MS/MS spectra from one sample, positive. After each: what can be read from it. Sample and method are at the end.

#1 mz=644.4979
above 40% of base peak | 89.0608 [C4H9O2+]; 133.0868 [C6H13O3+]
10-40% | 57.0711; 71.0867 [C5H11+]; 177.1133 [C8H17O4+]; 459.2819 [C20H43O11+]; 644.4974 [C32H70NO11+ (precursor)]
below 10% | 73.0659 [C4H9O+]; 85.1022 [C6H13+]; 87.0451 [C4H7O2+]; 107.0710 [C4H11O3+]; 117.0920 [C6H13O2+]; 131.0711 [C6H11O3+]; 221.1390 [C10H21O5+]; 257.2493 [C16H33O2+]; 627.4707 [C32H67O11+]
ID: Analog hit: Polidocanol | CCCCCCCCCCCCOCCOCCOCCOCCOCCOCCOCCOCCOCCO | [M+NH4]+ | delta +44.0262 | +C2H4O. Likely C32H66O11, observed as [M+NH4]+. Treat the relationship as a lead only. It comes off at 5.3 min.

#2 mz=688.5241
above 40% of base peak | 89.0607 [C4H9O2+]
10-40% | 57.0709 [C4H9+]; 133.0866 [C6H13O3+]; 503.3061 [C22H47O12+]; 688.5212 [C34H74NO12+ (precursor)]
below 10% | 51.0308; 71.0867 [C5H11+]; 85.1021 [C6H13+]; 87.0450 [C4H7O2+]; 109.9061; 127.8724; 177.1135 [C8H17O4+]; 217.2654; 251.0057; 373.6673; 408.0559; 671.4941 [C34H71O12+]
ID: Likely formula C34H70O12 ([M+NH4]+, ion C34H74NO12+). It comes off at 5.3 min.
Structure candidates for C34H70O12 [M+NH4]+, most likely first: CCCCCCCCCCCCOCCOCCOCCOCCOCCOCCOCCOCCOCCOCCOCCO, p=0.30 | CCCCCCCCCCC(C)OCCOCCOCCOCCOCCOCCOCCOCCOCCOCCOCCO (in silico), p=0.04 | not listed, p=0.66

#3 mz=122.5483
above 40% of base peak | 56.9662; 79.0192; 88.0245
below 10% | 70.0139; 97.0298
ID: Unknown. It comes off at 5.4 min.

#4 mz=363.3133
above 40% of base peak | 89.0607
10-40% | 57.0710 [C4H9+]; 71.0865 [C5H11+]; 85.1019 [C6H13+]; 107.0709 [C4H11O3+]; 133.0864; 151.0971 [C6H15O4+]; 195.1234 [C8H19O5+]; 363.3098 [C20H43O5+ (precursor)]
below 10% | 121.1029; 157.0907; 177.1129; 230.7927; 309.9278; 334.9012; 354.9580
ID: Level 3: C20H42O5 | [M+H]+ | 3,6,9,12-Tetraoxatetracosan-1-ol or isomer | C(COCCO)OCCOCCOCCCCCCCCCCCC Chain isomers are possible. It comes off at 5.4 min.

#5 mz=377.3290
above 40% of base peak | 89.0610; 195.1243 [C8H19O5+]
10-40% | 133.0867
below 10% | 71.0869; 96.0468; 107.0716 [C4H11O3+]; 151.0980 [C6H15O4+]; 174.2046; 204.9968; 238.0197; 350.6552
ID: Likely formula C21H44O5 ([M+H]+, ion C21H45O5+). Class: Organooxygen compounds. It comes off at 5.6 min.
Structure candidates for C21H44O5 [M+H]+, most likely first: 2-[2-[2-(2-tridecoxyethoxy)ethoxy]ethoxy]ethanol, CCCCCCCCCCCCCOCCOCCOCCOCCO, p=0.42 | not listed, p=0.58

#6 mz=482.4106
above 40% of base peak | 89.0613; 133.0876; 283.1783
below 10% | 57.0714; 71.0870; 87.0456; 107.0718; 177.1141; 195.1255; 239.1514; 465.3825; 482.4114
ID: Unknown. It comes off at 5.6 min.

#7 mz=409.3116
above 40% of base peak | 69.0706 [C5H9+]; 409.3092 [C28H41O2+ (precursor)]
10-40% | 57.0706 [C4H9+]; 83.0862 [C6H11+]; 89.0601; 95.0859 [C7H11+]; 107.0856 [C8H11+]; 109.1012 [C8H13+]; 173.0958 [C12H13O+]; 381.3149 [C27H41O+]
below 10% | 55.0550 [C4H7+]; 81.0704 [C6H9+]; 105.0698 [C8H9+]; 125.1329 [C9H17+]; 133.1011 [C10H13+]; 145.1003; 157.1007 [C12H13+]; 169.1011 [C13H13+]; 191.1072 [C12H15O2+]; 211.1479 [C16H19+]; 285.1853 [C19H25O2+]; 391.2957
ID: Ion formula C28H41O2+; adduct and structure open. It comes off at 5.8 min.

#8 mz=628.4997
above 40% of base peak | 89.0604 [C4H9O2+]; 133.0861 [C6H13O3+]
10-40% | 177.1123 [C8H17O4+]; 415.2534 [C18H39O10+]; 628.4992 [C32H70NO10+ (precursor)]
below 10% | 57.0707; 87.0446 [C4H7O2+]; 107.0707 [C4H11O3+]; 327.2002
ID: Likely formula C32H66O10 ([M+NH4]+, ion C32H70NO10+). Class: Organooxygen compounds. It comes off at 5.8 min.
Structure candidates for C32H66O10 [M+NH4]+, most likely first: CCCCCCCCCCCCCCOCCOCCOCCOCCOCCOCCOCCOCCOCCO, p=0.50 | not listed, p=0.50

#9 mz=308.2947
above 40% of base peak | 72.0452 [C3H6NO+]; 308.2949 [C20H38NO+ (precursor)]
10-40% | 69.0707 [C5H9+]; 81.0704 [C6H9+]; 83.0861 [C6H11+]; 114.0917 [C6H12NO+]; 128.1069 [C7H14NO+]; 220.9060
below 10% | 50.9435; 55.0553 [C4H7+]; 67.0551 [C5H7+]; 95.0861 [C7H11+]; 109.1017 [C8H13+]; 142.1225 [C8H16NO+]; 145.8392; 182.1564; 200.8633; 245.2737
ID: Ion formula C20H38NO+; adduct and structure open. Class: Fatty Acyls. It comes off at 6.0 min.

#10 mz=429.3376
above 40% of base peak | 69.0708 [C5H9+]
10-40% | 57.0708 [C4H9+]; 83.0865 [C6H11+]; 125.1328 [C9H17+]; 191.1066; 287.2010 [C19H27O2+]; 393.3171 [C28H41O+]; 411.3287 [C28H43O2+]
below 10% | 55.0555 [C4H7+]; 67.0554 [C5H7+]; 81.0707 [C6H9+]; 93.0707 [C7H9+]; 95.0863 [C7H11+]; 107.0862 [C8H11+]; 109.1024 [C8H13+]; 121.1016 [C9H13+]; 123.1170 [C9H15+]; 133.1015 [C10H13+]; 145.1013 [C11H13+]; 173.0966; 175.1128 [C12H15O+]; 241.1956 [C18H25+]
ID: Tentative: Ergosterol peroxide (C28H44O3, [M+H]+), CC(C)C(C)C=CC(C)C1CCC2C1(C)CCC1C23C=CC2(CC(O)CCC12C)OO3, or a close isomer. It comes off at 6.1 min.

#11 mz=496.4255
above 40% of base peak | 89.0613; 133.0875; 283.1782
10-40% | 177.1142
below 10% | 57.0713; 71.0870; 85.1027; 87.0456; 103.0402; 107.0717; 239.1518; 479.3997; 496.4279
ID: Unassigned. It comes off at 6.1 min.

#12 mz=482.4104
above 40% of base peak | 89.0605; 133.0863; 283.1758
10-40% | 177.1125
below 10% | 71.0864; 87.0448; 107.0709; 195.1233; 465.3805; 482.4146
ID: No annotation. It comes off at 6.1 min.

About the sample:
Organism or sample type: Solanum tuberosum
Mass spectrometer: Orbitrap
Run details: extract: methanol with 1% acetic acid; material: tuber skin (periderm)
